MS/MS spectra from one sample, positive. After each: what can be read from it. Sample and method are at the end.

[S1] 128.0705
80.0497; 0.055 (C5H6N+ (CH4O2 lost))
82.0369; 0.034
82.0653; 0.741 (C5H8N+ (CH2O2 lost))
83.0494; 0.035 (C5H7O+ (CH3NO lost))
86.0601; 0.034 (C4H8NO+ (C2H2O lost))
100.0243; 0.117
100.0756; 0.172 (C5H10NO+ (CO lost))
105.0032; 0.153
110.0316; 0.058
110.0600; 0.228 (C6H8NO+ (H2O lost))
118.0348; 0.048
123.0138; 0.042
123.9657; 0.035
128.0705; 1.000 (C6H10NO2+ (precursor))
ID: Composition C6H10NO2+; not identified further. Elutes at 165 s.

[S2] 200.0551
80.0496; 0.080 (C5H6N+)
108.0443; 0.129 (C6H6NO+ (C2H4O4 lost))
136.0393; 0.167 (C7H6NO2+ (CH2O2 + H2O lost))
154.0498; 0.043 (C7H8NO3+ (CH2O2 lost))
164.0341; 0.060 (C8H6NO3+ (2 H2O lost))
182.0448; 1.000 (C8H8NO4+ (H2O lost))
200.0552; 0.158 (C8H10NO5+ (precursor))
ID: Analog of 2,3,4-Trihydroxybenzoic acid (O=C(O)c1ccc(O)c(O)c1O); mass difference +29.0265, +CH3N. So [M+H]+ of C8H9NO5. Treat the relationship as a lead only. Elutes at 170 s.

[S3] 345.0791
139.0001; 0.067 (C4H4NaO4+)
153.0524; 0.026 (C6H10NaO3+)
211.0579; 0.080 (C8H12NaO5+)
229.0682; 0.290 (C8H14NaO6+)
327.0680; 0.318 (C12H16NaO9+ (H2O lost))
345.0790; 1.000 (C12H18NaO10+ (precursor))
ID: C12H18NaO10+; most likely C12H18O10 as [M+Na]+. No structure assigned. Elutes at 172 s.
Structure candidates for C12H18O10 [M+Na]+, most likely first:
  Lepidimoic acid, CC1OC(O)C(OC2OC(C(=O)O)=CC(O)C2O)C(O)C1O 0.37
  CC(O)C(O)C(O)C(C=O)OC1OC(C(=O)O)=CC(O)C1O 0.14
  CC(O)C1OC(O)C(OC2OC(C(=O)O)=CC(O)C2O)C1O 0.04
  something else 0.45

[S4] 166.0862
95.0491; 0.074 (C6H7O+ (C3H5NO lost))
103.0542; 0.063 (C8H7+ (CH5NO2 lost))
108.0443; 0.041 (C6H6NO+ (C3H6O lost))
110.0600; 0.086 (C6H8NO+ (C3H4O lost))
120.0807; 1.000 (C8H10N+ (CH2O2 lost))
138.0550; 0.060 (C7H8NO2+ (C2H4 lost))
166.0864; 0.101 (C9H12NO2+ (precursor))
ID: Composition C9H12NO2+; not identified further. Likely class: Carboxylic acids and derivatives. Elutes at 186 s.

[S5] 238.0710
81.0337; 0.281 (C5H5O+)
84.0445; 0.201 (C4H6NO+)
97.0285; 0.162 (C5H5O2+)
108.0444; 0.113 (C6H6NO+)
109.0285; 1.000 (C6H5O2+)
114.0551; 0.106 (C5H8NO2+)
118.0652; 0.065 (C8H8N+)
126.0550; 0.145 (C6H8NO2+)
130.0500; 0.047 (C5H8NO3+)
136.0394; 0.055 (C7H6NO2+)
136.0757; 0.095 (C8H10NO+)
142.0500; 0.100 (C6H8NO3+ (C5H4O2 lost))
146.0602; 0.112 (C9H8NO+ (C2H4O4 lost))
147.0440; 0.160 (C9H7O2+ (C2H5NO3 lost))
154.0499; 0.662 (C7H8NO3+ (C4H4O2 lost))
164.0707; 0.624 (C9H10NO2+ (C2H2O3 lost))
174.0548; 0.081 (C10H8NO2+ (CH2O2 + H2O lost))
192.0656; 0.937 (C10H10NO3+ (CH2O2 lost))
210.0759; 0.078 (C10H12NO4+ (CO lost))
238.0710; 0.941 (C11H12NO5+ (precursor))
ID: C11H12NO5+; most likely C11H11NO5 as [M+H]+. No structure assigned. Likely class: Carboxylic acids and derivatives. Elutes at 191 s.
Structure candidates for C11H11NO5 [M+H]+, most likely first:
  O=C(CN1C(=O)CCC1C(=O)O)c1ccco1 0.38
  something else 0.62

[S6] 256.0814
84.0445; 0.090 (C4H6NO+)
97.0284; 1.000 (C5H5O2+)
114.0550; 0.097 (C5H8NO2+)
127.0390; 0.053 (C6H7O3+)
130.0499; 0.102 (C5H8NO3+)
142.0499; 0.108 (C6H8NO3+)
192.0654; 0.061 (C10H10NO3+ (CH2O2 + H2O lost))
226.0711; 0.050 (C10H12NO5+ (CH2O lost))
238.0709; 0.086 (C11H12NO5+ (H2O lost))
256.0810; 0.070 (C11H14NO6+ (precursor))
ID: Composition C11H14NO6+; not identified further. Likely class: Carboxylic acids and derivatives. Elutes at 192 s.

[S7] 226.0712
84.0445; 0.581 (C4H6NO+)
97.0285; 0.655 (C5H5O2+)
114.0550; 0.048 (C5H8NO2+)
130.0499; 1.000 (C5H8NO3+ (C5H4O2 lost))
142.0498; 0.042 (C6H8NO3+ (C4H4O2 lost))
ID: Composition C10H12NO5+; not identified further. Likely class: Carboxylic acids and derivatives. Elutes at 193 s.

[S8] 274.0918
81.0337; 0.048 (C5H5O+)
84.0445; 0.353 (C4H6NO+)
97.0284; 0.925 (C5H5O2+)
109.0284; 0.167 (C6H5O2+)
114.0549; 0.164 (C5H8NO2+)
127.0390; 0.072 (C6H7O3+)
130.0499; 1.000 (C5H8NO3+)
142.0499; 0.208 (C6H8NO3+)
154.0499; 0.095 (C7H8NO3+)
164.0706; 0.132 (C9H10NO2+)
192.0655; 0.215 (C10H10NO3+ (CH6O4 lost))
226.0711; 0.156 (C10H12NO5+ (CH4O2 lost))
238.0709; 0.509 (C11H12NO5+ (2 H2O lost))
256.0813; 0.210 (C11H14NO6+ (H2O lost))
274.0917; 0.062 (C11H16NO7+ (precursor))
ID: Composition C11H16NO7+; not identified further. Likely class: Carboxylic acids and derivatives. Elutes at 196 s.
Structure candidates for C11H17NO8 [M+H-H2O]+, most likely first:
  N-Fructosyl pyroglutamate, O=C(O)C1CCC(=O)N1CC1(O)OC(CO)C(O)C1O 0.12
  O=C(O)C1CCC(=O)N1CC1(O)OCC(O)C(O)C1O 0.07
  O=C(CN1C(=O)CCC1C(=O)O)C(O)C(O)C(O)CO 0.04
  something else 0.77

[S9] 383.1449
85.0285; 0.237 (C4H5O2+)
130.0651; 0.384 (C9H8N+)
144.0807; 0.177 (C10H10N+)
145.0761; 0.188 (C9H9N2+)
157.0762; 0.552 (C10H9N2+)
158.0602; 0.390 (C10H8NO+)
175.0866; 0.571 (C10H11N2O+)
183.0921; 0.173 (C12H11N2+)
185.0717; 0.127 (C11H9N2O+)
190.9861; 0.214
200.0710; 0.143 (C12H10NO2+)
203.0816; 1.000 (C11H11N2O2+)
208.9974; 0.221
217.0976; 0.366 (C12H13N2O2+)
221.0923; 0.395 (C11H13N2O3+)
245.0919; 0.254 (C13H13N2O3+)
263.1024; 0.344 (C13H15N2O4+)
267.0033; 0.137
346.9933; 0.146
365.0036; 0.217
365.1338; 0.234 (C17H21N2O7+ (H2O lost))
383.1460; 0.136 (C17H23N2O8+ (precursor))
ID: C17H23N2O8+; most likely C17H22N2O8 as [M+H]+. No structure assigned. Elutes at 196 s.

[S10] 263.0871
84.0445; 0.691 (C4H6NO+)
98.0237; 0.144 (C4H4NO2+)
116.0342; 0.289 (C4H6NO3+)
130.0499; 0.380 (C5H8NO3+)
134.0448; 0.346 (C4H8NO4+)
136.0393; 1.000 (C7H6NO2+)
154.0499; 0.221 (C7H8NO3+)
164.0342; 0.252 (C8H6NO3+ (CH9NO4 lost))
182.0448; 0.364 (C8H8NO4+ (CH7NO3 lost))
200.0553; 0.110 (C8H10NO5+ (CH5NO2 lost))
210.0398; 0.201 (C9H8NO5+ (2 H2O + NH3 lost))
227.0661; 0.050 (C9H11N2O5+ (2 H2O lost))
228.0503; 0.264 (C9H10NO6+ (H2O + NH3 lost))
245.0766; 0.054 (C9H13N2O6+ (H2O lost))
263.0867; 0.045 (C9H15N2O7+ (precursor))
ID: C9H15N2O7+; most likely C9H14N2O7 as [M+H]+. No structure assigned. Likely class: Carboxylic acids and derivatives. Elutes at 198 s.
Structure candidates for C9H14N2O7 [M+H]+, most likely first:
  NC(=O)CCC(NC(=O)C(O)CC(=O)O)C(=O)O (in silico) 0.16
  NC(CCC(=O)O)C(=O)NC(CC(=O)O)C(=O)O 0.07
  something else 0.77

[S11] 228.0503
84.0445; 0.049 (C4H6NO+)
130.0498; 0.045 (C5H8NO3+ (C4H2O3 lost))
136.0393; 1.000 (C7H6NO2+ (C2H4O4 lost))
154.0499; 0.149 (C7H8NO3+ (C2H2O3 lost))
164.0342; 0.089 (C8H6NO3+ (CH2O2 + H2O lost))
182.0448; 0.103 (C8H8NO4+ (CH2O2 lost))
ID: C9H10NO6+; most likely C9H9NO6 as [M+H]+. No structure assigned. Likely class: Carboxylic acids and derivatives. Elutes at 203 s.
Structure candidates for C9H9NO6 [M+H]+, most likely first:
  2-(2,5-dioxopyrrol-1-yl)pentanedioic acid, O=C(O)CCC(C(=O)O)N1C(=O)C=CC1=O 0.42
  NC(CC(C=C=O)=CC(=O)C(=O)O)C(=O)O (in silico) 0.03
  something else 0.55

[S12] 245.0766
84.0445; 1.000 (C4H6NO+)
98.0236; 0.261 (C4H4NO2+)
116.0342; 0.484 (C4H6NO3+)
126.0549; 0.055 (C6H8NO2+)
129.0659; 0.119 (C5H9N2O2+)
130.0499; 0.087 (C5H8NO3+)
134.0447; 0.368 (C4H8NO4+)
136.0393; 0.636 (C7H6NO2+)
154.0499; 0.194 (C7H8NO3+ (C2H5NO3 lost))
164.0342; 0.133 (C8H6NO3+ (CH7NO3 lost))
181.0613; 0.045 (C8H9N2O3+ (CH2O2 + H2O lost))
182.0449; 0.147 (C8H8NO4+ (CH5NO2 lost))
209.0558; 0.043 (C9H9N2O4+ (2 H2O lost))
227.0673; 0.050 (C9H11N2O5+ (H2O lost))
ID: Composition C9H13N2O6+; not identified further. Likely class: Carboxylic acids and derivatives. Elutes at 205 s.

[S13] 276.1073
84.0445; 0.201 (C4H6NO+)
96.0444; 0.101 (C5H6NO+)
98.0600; 0.079 (C5H8NO+)
109.0284; 0.040 (C6H5O2+)
126.0549; 0.304 (C6H8NO2+)
138.0549; 1.000 (C7H8NO2+)
144.0656; 0.206 (C6H10NO3+)
168.0656; 0.133 (C8H10NO3+)
186.0759; 0.089 (C8H12NO4+ (C3H6O3 lost))
226.8937; 0.059
ID: Composition C11H18NO7+; not identified further. Likely class: Organooxygen compounds. Elutes at 212 s.

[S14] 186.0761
84.0445; 0.397 (C4H6NO+)
84.9600; 0.151
85.0285; 0.678 (C4H5O2+)
96.0444; 0.227 (C5H6NO+ (C3H6O3 lost))
97.0285; 0.070 (C5H5O2+ (C3H7NO2 lost))
98.0600; 0.267 (C5H8NO+ (C3H4O3 lost))
109.0284; 0.069 (C6H5O2+ (C2H7NO2 lost))
112.0756; 0.099 (C6H10NO+ (C2H2O3 lost))
114.0551; 1.000 (C5H8NO2+ (C3H4O2 lost))
122.0599; 0.066 (C7H8NO+ (CH2O2 + H2O lost))
124.0396; 0.082 (C6H6NO2+ (C2H6O2 lost))
126.0550; 0.809 (C6H8NO2+ (C2H4O2 lost))
127.0390; 0.082 (C6H7O3+ (C2H5NO lost))
138.0551; 0.932 (C7H8NO2+ (CH4O2 lost))
140.0707; 0.153 (C7H10NO2+ (CH2O2 lost))
140.1073; 0.095
143.0101; 0.065
144.0656; 0.468 (C6H10NO3+ (C2H2O lost))
168.0660; 0.218 (C8H10NO3+ (H2O lost))
181.9189; 0.070
186.0763; 0.558 (C8H12NO4+ (precursor))
ID: Composition C8H12NO4+; not identified further. Elutes at 221 s.

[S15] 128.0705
80.0497; 0.059 (C5H6N+ (CH4O2 lost))
82.0653; 0.762 (C5H8N+ (CH2O2 lost))
83.0493; 0.040 (C5H7O+ (CH3NO lost))
84.0445; 0.039 (C4H6NO+ (C2H4O lost))
86.0601; 0.034 (C4H8NO+ (C2H2O lost))
86.9927; 0.041
100.0244; 0.206
100.0757; 0.187 (C5H10NO+ (CO lost))
105.0033; 0.241
105.9550; 0.035
110.0316; 0.065
110.0601; 0.239 (C6H8NO+ (H2O lost))
118.0350; 0.084
123.0137; 0.073
123.9656; 0.061
128.0706; 1.000 (C6H10NO2+ (precursor))
ID: Composition C6H10NO2+; not identified further. Elutes at 222 s.

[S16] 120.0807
91.0542; 0.033 (C7H7+ (CH3N lost))
93.0699; 0.101 (C7H9+ (HCN lost))
95.0491; 0.022
103.0542; 0.376 (C8H7+ (NH3 lost))
120.0807; 1.000 (C8H10N+ (precursor))
ID: Composition C8H10N+; not identified further. Elutes at 232 s.

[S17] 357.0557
115.0368; 0.038 (C3H8NaO3+)
176.9924; 0.722 (C3H7NaO5P+)
195.0029; 0.216 (C3H9NaO6P+)
203.0526; 0.257 (C6H12NaO6+)
265.0082; 0.284 (C6H11NaO8P+ (C3H8O3 lost))
283.0187; 0.063 (C6H13NaO9P+ (C3H6O2 lost))
357.0560; 1.000 (C9H19NaO11P+ (precursor))
ID: C9H19NaO11P+; most likely C9H19O11P as [M+Na]+. No structure assigned. Elutes at 244 s.
Structure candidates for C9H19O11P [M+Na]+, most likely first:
  Glycerylphosphoinositol, O=P(O)(OCC(O)CO)OC1C(O)C(O)C(O)C(O)C1O 0.40
  O=P(O)(OC(CO)CO)OC1C(O)C(O)C(O)C(O)C1O (in silico) 0.05
  O=P(O)(OCC(O)CO)OC1OC(CO)C(O)C(O)C1O 0.04
  something else 0.51

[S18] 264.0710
84.0445; 1.000 (C4H6NO+)
130.0499; 0.650 (C5H8NO3+)
218.0651; 0.060 (C8H12NO6+ (CH2O2 lost))
264.0698; 0.115 (C9H14NO8+ (precursor))
ID: C9H14NO8+; most likely C9H13NO8 as [M+H]+. No structure assigned. Likely class: Carboxylic acids and derivatives. Elutes at 246 s.

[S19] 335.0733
81.0337; 0.123 (C5H5O+)
98.9842; 1.000 (H4O4P+)
109.0284; 0.151 (C6H5O2+)
163.0602; 0.048 (C6H11O5+)
173.0210; 0.188 (C3H10O6P+)
261.0367; 0.198 (C6H14O9P+ (C3H6O2 lost))
335.0735; 0.068 (C9H20O11P+ (precursor))
ID: C9H20O11P+; most likely C9H19O11P as [M+H]+. No structure assigned. Likely class: Glycerophospholipids. Elutes at 253 s.
Structure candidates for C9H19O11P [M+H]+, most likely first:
  Glycerylphosphoinositol, O=P(O)(OCC(O)CO)OC1C(O)C(O)C(O)C(O)C1O 0.39
  O=P(O)(OCC(O)CO)OC1OC(CO)C(O)C(O)C1O 0.04
  O=P(O)(OC(CO)CO)OC1C(O)C(O)C(O)C(O)C1O (in silico) 0.03
  something else 0.54

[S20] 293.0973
74.0603; 0.099 (C3H8NO+)
86.0601; 0.171 (C4H8NO+)
88.0394; 0.071 (C3H6NO2+)
102.0550; 0.075 (C4H8NO2+)
114.0550; 0.128 (C5H8NO2+)
132.0655; 0.882 (C5H10NO3+)
160.0605; 1.000 (C6H10NO4+ from *CCN(CC(=O)O)CC(=O)O)
293.0967; 0.103 (C10H17N2O8+ (precursor))
ID: Neutral formula C10H16N2O8 ([M+H]+); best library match EDTA, SMILES O=C(O)CN(CCN(CC(=O)O)CC(=O)O)CC(=O)O. Compound class: Organic acids and derivatives / Carboxylic acids and derivatives. Elutes at 255 s.

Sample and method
Source: Solanum lycopersicum
Mass spectrometer: Q Exactive
This injection: method: Scherzo column, positive ESI, Q Exactive; extract: methanol-water (1:1); material: Stem
Project: Tomato Endophyte Positive Mode
Repository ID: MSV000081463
